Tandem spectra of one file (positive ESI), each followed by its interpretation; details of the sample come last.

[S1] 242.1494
61.0400 42
70.0654 100 C4H8N+
83.0604 77 C4H7N2+
84.0808 965 C5H10N+
98.0600 62 C5H8NO+
113.0708 55 C5H9N2O+
114.0661 76 C4H8N3O+
138.0915 75 C8H12NO+
178.0845 43
179.1185 57 C10H15N2O+ (loss of CH5NO2)
195.1125 68 C10H15N2O2+ (loss of CH5NO)
196.1444 999 C10H18N3O+ (loss of CH2O2)
197.1479 57
223.1095 66
224.0925 63
242.1504 330 C11H20N3O3+ precursor
What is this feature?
C11H20N3O3+; most likely C11H19N3O3 as [M+H]+. No structure assigned. Confidence 0.84. tR 0.8 min.
Chance of each structure for C11H19N3O3 [M+H]+: N6-[(2R)-3,4-Dihydro-2H-pyrrol-2-ylcarbonyl]-lysine, NC(CCCCNC(=O)C1CCC=N1)C(=O)O (0.33); 2-amino-6-[[(2S)-2-aminopent-4-ynoyl]amino]hexanoic acid, C#CCC(N)C(=O)NCCCCC(N)C(=O)O (0.05); none of these (0.62)

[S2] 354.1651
87.0554 97 C3H7N2O+
100.0757 125 C5H10NO+
114.0662 268 C4H8N3O+
116.0705 100 C5H10NO2+
120.0807 587 C8H10N+
125.0596 48 C7H9O2+
125.0961 47 C8H13O+
130.0494 88 C5H8NO3+
130.0648 99 C9H8N+
136.0753 197 C8H10NO+
143.0702 219 C7H11O3+
143.0806 47 C6H11N2O2+
161.0808 216 C7H13O4+
162.0911 93 C10H12NO+
166.0868 46 C9H12NO2+
179.0321 92
182.0811 147 C9H12NO3+
207.1126 999 C11H15N2O2+
224.0229 53
234.0799 128
235.1077 93 C12H15N2O3+
247.1066 163 C13H15N2O3+
249.1229 118 C13H17N2O3+
261.1235 107 C14H17N2O3+ (loss of C2H7NO3)
293.1131 102 C14H17N2O5+ (loss of C2H7NO)
294.1711 83
336.1521 124
354.1626 141 C16H24N3O6+ precursor
Best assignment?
C16H24N3O6+; most likely C16H23N3O6 as [M+H]+. No structure assigned. Confidence 1.00. tR 1.1 min.
Chance of each structure for C16H23N3O6 [M+H]+: Ser-Phe-Thr, CC(O)C(NC(=O)C(Cc1ccccc1)NC(=O)C(N)CO)C(=O)O (0.44); Ser-Thr-Phe, CC(O)C(NC(=O)C(N)CO)C(=O)NC(Cc1ccccc1)C(=O)O (0.04); none of these (0.52)

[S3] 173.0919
70.0654 571 C4H8N+
114.0549 142 C5H8NO2+ (loss of C2H5NO)
116.0705 999 C5H10NO2+ (loss of C2H3NO)
127.0864 75 C6H11N2O+ (loss of CH2O2)
173.0919 205 C7H13N2O3+ precursor
What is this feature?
Ion formula C7H13N2O3+; adduct and structure open. Likely class: Carboxylic acids and derivatives. Confidence 1.00. tR 0.3 min.

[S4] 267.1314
58.0655 38 C3H8N+
70.0290 52 C3H4NO+
84.0444 38 C4H6NO+
84.0808 100 C5H10N+
85.0285 86 C4H5O2+
88.0393 104 C3H6NO2+
100.0756 502 C5H10NO+
114.0661 194
120.0805 37 C8H10N+
121.0646 42 C8H9O+
124.0393 196 C6H6NO2+
130.0499 112 C5H8NO3+
130.0863 61 C6H12NO2+
136.0617 591
144.1018 52 C7H14NO2+
150.0556 47 C8H8NO2+
151.0749 43 C9H11O2+
152.0542 37
154.0475 610 C5H9NNaO3+
154.0837 149 C6H13NNaO2+
168.1016 49 C9H14NO2+ (loss of C2H6NNaO2)
169.1334 145 C9H17N2O+ (loss of C2H3NaO3)
171.0764 40 C7H11N2O3+ (loss of C4H9NaO)
203.0790 154
208.0603 125
209.1286 46 C11H17N2O2+ (loss of H3NaO2)
220.1074 42
267.1311 999 C11H20N2NaO4+ precursor
Annotation?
C11H20N2NaO4+; most likely C11H20N2O4 as [M+Na]+. No structure assigned. Likely class: Carboxylic acids and derivatives. Confidence 0.93. tR 0.4 min.

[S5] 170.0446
95.0126 999 C5H3O2+ (*C(=O)c1ccco1)
109.0759 45
124.0392 370 C6H6NO2+ (loss of CH2O2)
124.0867 143
Which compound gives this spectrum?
C7H7NO4, seen as [M+H]+; assigned to N-(2-furoyl)glycine, O=C(O)CNC(=O)c1ccco1. Likely class: Carboxylic acids and derivatives. Confidence 0.96. tR 0.5 min.
Chance of each structure for C7H7NO4 [M+H]+: N-(2-furoyl)glycine, O=C(O)CNC(=O)c1ccco1 (0.96); none of these (0.04)

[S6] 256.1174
60.0812 62 C3H10N+
85.0284 999 C4H5O2+
114.0661 47
197.0442 113 C9H9O5+ (loss of C3H9N)
256.1174 293 C12H18NO5+ precursor
What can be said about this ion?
Ion formula C12H18NO5+; adduct and structure open. Confidence 0.99. tR 0.5 min.

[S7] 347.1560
70.0290 773 C3H4NO+
72.0810 514 C4H10N+
86.0964 250 C5H12N+
87.0553 379 C3H7N2O+
112.0756 119 C6H10NO+
114.0661 276 C4H8N3O+
115.0501 656 C4H7N2O2+
118.0861 117 C5H12NO2+
129.0657 138 C5H9N2O2+
130.0498 112 C5H8NO3+
132.0766 317 C4H10N3O2+
133.0606 204 C4H9N2O3+
139.0500 112 C6H7N2O2+
141.1021 423 C7H13N2O+
147.0763 158 C5H11N2O3+
152.0704 317 C8H10NO2+
157.0607 652 C6H9N2O3+
169.0970 280 C8H13N2O2+
184.0716 245 C7H10N3O3+
185.0555 762 C7H9N2O4+
198.0758 167 C9H12NO4+
212.0664 195 C8H10N3O4+
215.1027 123 C9H15N2O4+
230.0769 999 C8H12N3O5+
231.0609 118 C8H11N2O6+
266.1130 490 C12H16N3O4+ (loss of CH7NO3)
284.1232 489 C12H18N3O5+ (loss of CH5NO2)
312.1183 258 C13H18N3O6+ (loss of H2O + NH3)
Which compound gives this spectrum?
C13H23N4O7+; most likely C13H22N4O7 as [M+H]+. No structure assigned. Confidence 0.98. tR 0.4 min.

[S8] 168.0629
81.0448 17
84.0806 19 C5H10N+ (loss of CHNaO3)
95.0603 22
100.0756 343 C5H10NO+ (loss of CHNaO2)
107.9668 23
109.0759 53
122.0714 26
123.0551 22
126.1024 14
136.0480 36
139.0976 32
151.0477 111
152.0318 43 C5H7NNaO3+ (loss of CH4)
168.0631 999 C6H11NNaO3+ precursor
Identity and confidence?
C6H11NNaO3+; most likely C6H11NO3 as [M+Na]+. No structure assigned. Another ion of the same compound would help confirm this. Confidence 0.91. tR 0.3 min.

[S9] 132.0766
86.0601 68
86.0964 459
90.0549 999 C3H8NO2+ (loss of CH2N2)
104.0494 65
114.0548 42
132.0766 533 C4H10N3O2+ precursor
What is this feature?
Ion formula C4H10N3O2+; adduct and structure open. Likely class: Carboxylic acids and derivatives. Possibly formed in the source. Confidence 1.00. tR 0.8 min.

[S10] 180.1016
105.0334 999 C7H5O+ (loss of C3H9NO)
106.0367 45
180.1015 515 C10H14NO2+ precursor
Which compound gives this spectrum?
Ion formula C10H14NO2+; adduct and structure open. Confidence 1.00. tR 0.5 min.

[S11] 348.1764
74.0602 70 C3H8NO+
85.0285 129 C4H5O2+
86.0965 785 C5H12N+
102.0549 44 C4H8NO2+
120.0655 135 C4H10NO3+
132.1017 45 C6H14NO2+
155.1178 74 C8H15N2O+
171.0762 62 C7H11N2O3+
172.0367 221 C7H8O5+•
184.0967 66 C9H14NO3+
189.0866 61 C7H13N2O4+
201.1232 999 C9H17N2O3+
202.1266 43
215.1390 103 C10H19N2O3+
225.0180 45
229.1183 147 C10H17N2O4+
330.1641 57
Best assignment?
C14H26N3O7+; most likely C14H25N3O7 as [M+H]+. No structure assigned. Confidence 0.98. tR 0.7 min.

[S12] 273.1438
60.0812 65 C3H10N+
70.0654 40 C4H8N+
71.0494 186 C4H7O+
84.0808 613 C5H10N+
85.0284 237 C4H5O2+
110.0712 153
113.0596 244 C6H9O2+
122.0964 54 C8H12N+
126.0913 300 C7H12NO+
127.0500 48 C5H7N2O2+
131.0702 43 C6H11O3+
140.1068 63 C8H14NO+
156.0768 82
167.1178 591 C9H15N2O+
184.1080 170
185.1283 999 C9H17N2O2+ (loss of C3H4O3)
186.1316 44
209.1285 74 C11H17N2O2+ (loss of CH2O2 + H2O)
215.0914 73 C10H15O5+ (loss of C2H6N2)
226.1189 42
227.1391 684 C11H19N2O3+ (loss of CH2O2)
231.1339 168 C10H19N2O4+ (loss of C2H2O)
255.1339 112 C12H19N2O4+ (loss of H2O)
273.1449 77 C12H21N2O5+ precursor
Which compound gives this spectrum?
C12H21N2O5+; most likely C12H20N2O5 as [M+H]+. No structure assigned. Confidence 0.95. tR 0.6 min.
Chance of each structure for C12H20N2O5 [M+H]+: 2-acetamido-6-(4-hydroxy-2-oxopyrrolidin-1-yl)hexanoic acid, CC(=O)NC(CCCCN1CC(O)CC1=O)C(=O)O (0.10); none of these (0.90)

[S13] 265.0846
56.0492 253 C3H6N+
61.0103 77 C2H5S+
70.0282 696 C3H4NO+
74.0231 257 C2H4NO2+
84.0808 69 C5H10N+
85.0284 240 C4H5O2+
86.0317 113
87.0319 91
88.0393 227 C3H6NO2+
102.0548 82 C4H8NO2+
104.0527 829 C4H10NS+
114.0661 149
122.0711 166
126.0549 67 C6H8NO2+
130.0498 315 C5H8NO3+
133.0316 598 C5H9O2S+
144.0653 105 C6H10NO3+
144.9918 127
150.0581 908 C5H12NO2S+
154.0497 191 C7H8NO3+
163.0024 324
171.0762 999 C7H11N2O3+ (loss of C2H6O2S)
200.1281 95
205.0948 73
217.0821 72 C8H13N2O5+ (loss of CH4S)
219.0797 317 C8H15N2O3S+ (loss of CH2O2)
220.1092 72
265.0863 244 C9H17N2O5S+ precursor
Best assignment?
C9H17N2O5S+; most likely C9H16N2O5S as [M+H]+. No structure assigned. Confidence 1.00. tR 0.4 min.
Chance of each structure for C9H16N2O5S [M+H]+: CSCCC(NC(=O)CC(N)C(=O)O)C(=O)O (0.15); none of these (0.85)

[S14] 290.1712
60.0448 232 C2H6NO+
72.0810 296 C4H10N+
74.0603 260 C3H8NO+
77.0058 201
84.0444 238 C4H6NO+
84.0808 330 C5H10N+
85.0284 744 C4H5O2+
86.0965 999 C5H12N+
87.0441 224 C4H7O2+
94.0321 195
101.0709 249 C4H9N2O+
113.0708 194 C5H9N2O+
118.0862 196 C5H12NO2+
122.0269 465
127.0389 786 C6H7O3+
129.0546 259 C6H9O3+
131.0814 641 C5H11N2O2+
132.1018 656 C6H14NO2+
140.1069 744 C8H14NO+
152.0318 191
159.0764 654 C6H11N2O3+
164.0373 189
173.1282 223 C8H17N2O2+
183.1128 315 C9H15N2O2+
187.1440 844 C9H19N2O2+
189.1232 240 C8H17N2O3+
219.1340 365 C9H19N2O4+ (loss of C3H5NO)
245.1488 213 C11H21N2O4+ (loss of CH3NO)
What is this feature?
C12H24N3O5+; most likely C12H23N3O5 as [M+H]+. No structure assigned. Confidence 0.96. tR 0.8 min.

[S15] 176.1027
60.0560 174
61.0400 48
70.0654 219 C4H8N+
71.0494 327 C4H7O+
72.0810 45 C4H10N+
74.0238 50 C2H4NO2+
84.0808 320 C5H10N+ (loss of CH4N2O3)
88.0393 377 C3H6NO2+ (loss of C3H8N2O)
88.0757 50 C4H10NO+ (loss of C2H4N2O2)
98.0600 95 C5H8NO+ (loss of CH6N2O2)
112.0504 52 C4H6N3O+ (loss of C2H8O2)
112.0756 93
112.1120 54
114.0548 81 C5H8NO2+ (loss of CH6N2O)
116.0342 79 C4H6NO3+ (loss of C2H8N2)
116.0705 209 C5H10NO2+ (loss of CH4N2O)
117.0545 172 C5H9O3+ (loss of CH5N3)
130.0498 58 C5H8NO3+ (loss of CH6N2)
130.0864 241
130.0975 739 C5H12N3O+ (loss of CH2O2)
130.1226 185
131.0450 65 C4H7N2O3+ (loss of C2H7N)
134.0447 148
134.0811 153 C5H12NO3+ (loss of CH2N2)
158.0564 49
158.0812 62
159.0759 45 C6H11N2O3+ (loss of NH3)
176.1031 999 C6H14N3O3+ precursor
Which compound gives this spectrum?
C6H14N3O3+; most likely C6H13N3O3 as [M+H]+. No structure assigned. Confidence 0.99. tR 0.3 min.
Chance of each structure for C6H13N3O3 [M+H]+: 5-Guanidino-2-hydroxypentanoic acid, N=C(N)NCCCC(O)C(=O)O (0.35); none of these (0.65)

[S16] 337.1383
100.0756 204 C5H10NO+
114.0665 192
120.0807 975 C8H10N+
127.0754 103 C7H11O2+
130.0650 335 C9H8N+
132.0807 225 C9H10N+
142.0496 106 C6H8NO3+
144.0809 231 C10H10N+
146.0600 487 C9H8NO+
156.0807 311 C11H10N+
162.0549 500 C9H8NO2+
168.0810 173 C12H10N+
169.1333 87 C9H17N2O+
183.0916 126 C12H11N2+
188.0551 274 C7H10NO5+
188.0707 999 C11H10NO2+
189.1020 98 C11H13N2O+
202.0857 221 C12H12NO2+
218.0818 98 C12H12NO3+
228.1015 116 C14H14NO2+
229.0969 741 C13H13N2O2+
235.1076 805 C12H15N2O3+
246.1129 154 C14H16NO3+ (loss of C2H5NO3)
263.1027 107 C13H15N2O4+ (loss of C3H6O2)
271.1071 111 C15H15N2O3+ (loss of CH6O3)
301.1175 241 C16H17N2O4+ (loss of 2 H2O)
302.1010 463 C16H16NO5+ (loss of H2O + NH3)
319.1276 272 C16H19N2O5+ (loss of H2O)
Annotation?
C16H21N2O6+; most likely C16H20N2O6 as [M+H]+. No structure assigned. Confidence 0.93. tR 0.9 min.

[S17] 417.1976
86.0601 87 C4H8NO+
86.0964 999 C5H12N+
114.0661 120 C4H8N3O+
127.0390 80 C6H7O3+
132.0654 593 C5H10NO3+
145.0606 44 C5H9N2O3+
173.0556 71 C6H9N2O4+
180.0656 62 C9H10NO3+
183.1128 76 C9H15N2O2+
188.0710 47 C11H10NO2+
223.0602 55 C11H11O5+
258.1441 112 C11H20N3O4+
286.1392 65 C12H20N3O5+
Identity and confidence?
C17H29N4O8+; most likely C17H28N4O8 as [M+H]+. No structure assigned. Confidence 0.96. tR 0.8 min.
Chance of each structure for C17H28N4O8 [M+H]+: CCC(C)C(NC(=O)C(CC(=O)O)NC(=O)CN)C(=O)N1CC(O)CC1C(=O)O (in silico) (0.15); CC(C)CC(NC(=O)C(CC(=O)O)NC(=O)CN)C(=O)N1CC(O)CC1C(=O)O (in silico) (0.04); none of these (0.81)

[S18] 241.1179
61.0400 106
70.0654 657 C4H8N+
81.0336 99 C5H5O+
84.0808 782 C5H10N+
89.0596 999 C4H9O2+
90.0630 507
98.0599 378 C5H8NO+
105.0335 281 C7H5O+
110.0711 102
113.0595 96 C6H9O2+
114.0663 198
123.0440 104 C7H7O2+
124.0867 122
127.0500 103 C5H7N2O2+
133.0859 323 C6H13O3+
134.0890 278
163.0750 120 C10H11O2+ (loss of CH6N2O2)
177.0907 136
178.0851 155
181.0850 167 C10H13O3+ (loss of CH4N2O)
194.0916 118
195.1126 409 C10H15N2O2+ (loss of CH2O2)
196.0963 117 C10H14NO3+ (loss of CH3NO)
196.1443 865
198.1126 108 C10H16NO3+ (loss of HNCO)
223.1093 493
224.0922 344 C11H14NO4+ (loss of NH3)
241.1208 246 C11H17N2O4+ precursor
What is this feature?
Ion formula C11H17N2O4+; adduct and structure open. Confidence 0.98. tR 0.7 min.

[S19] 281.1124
70.0290 282 C3H4NO+
74.0238 87 C2H4NO2+
120.0807 999 C8H10N+
121.0840 49
166.0862 377 C9H12NO2+
235.1076 335 C12H15N2O3+ (loss of CH2O2)
281.1126 85 C13H17N2O5+ precursor
What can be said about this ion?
Ion formula C13H17N2O5+; adduct and structure open. Confidence 1.00. tR 1.0 min.

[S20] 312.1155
98.0212 71 C2H5NNaO2+
100.0756 64 C5H10NO+
114.0661 33 C4H8N3O+
140.0318 47 C4H7NNaO3+
168.0266 37 C5H7NNaO4+
168.0629 38 C6H11NNaO3+
169.1336 47 C9H17N2O+
196.0213 62 C6H7NNaO5+
197.0895 428 C7H14N2NaO3+
213.0481 769 C6H10N2NaO5+ (loss of C5H9NO)
267.0946 108 C10H16N2NaO5+ (loss of CH3NO)
295.0890 91 C11H16N2NaO6+ (loss of NH3)
312.1158 999 C11H19N3NaO6+ precursor
Best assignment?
C11H19N3NaO6+; most likely C11H19N3O6 as [M+Na]+. No structure assigned. Confidence 0.99. tR 0.4 min.

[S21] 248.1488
60.0812 142 C3H10N+
72.0810 45 C4H10N+
84.0444 45 C4H6NO+
84.0808 64 C5H10N+
85.0284 999 C4H5O2+
86.0964 128 C5H12N+
87.0440 79 C4H7O2+
103.0389 160 C4H7O3+
124.0756 47 C7H10NO+
127.0389 59 C6H7O3+
144.1018 43 C7H14NO2+
145.0494 41 C6H9O4+
147.0249 171
161.0520 56
187.1076 42
189.0474 97
189.0753 148 C8H13O5+ (loss of C3H9N)
203.0482 105
248.1490 594 C11H22NO5+ precursor
Identity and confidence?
CAR 4:0;O, C11H21NO5, [M+H]+; acylcarnitine by its class-specific fragments. Only the carbons, unsaturation and extra oxygens of the chain are known. tR 0.4 min.

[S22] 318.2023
60.0447 51 C2H6NO+
69.0701 58 C5H9+
72.0810 432 C4H10N+
74.0602 135 C3H8NO+
85.0285 57 C4H5O2+
86.0965 999 C5H12N+
114.0662 244 C4H8N3O+
118.0861 192 C5H12NO2+
125.0595 44 C7H9O2+
128.1068 125 C7H14NO+
132.1017 85 C6H14NO2+
143.1180 40 C7H15N2O+
159.0763 229 C6H11N2O3+
159.1128 111 C7H15N2O2+
173.1283 349 C8H17N2O2+
183.1127 49 C9H15N2O2+
187.0715 120 C7H11N2O4+
201.1231 363 C9H17N2O3+
205.1181 294 C8H17N2O4+
216.0542 47
219.1338 224 C9H19N2O4+ (loss of C5H9NO)
234.0648 71
What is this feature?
C14H28N3O5+; most likely C14H27N3O5 as [M+H]+. No structure assigned. Confidence 0.94. tR 1.0 min.

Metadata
Sample origin: Homo sapiens
Mass spectrometer: Q Exactive
Material: urine
Method: C18 RP-UHPLC, positive mode, Q Exactive
Clinical group: type 1 diabetes, overweight
Project: IIN - Seed Urine Data
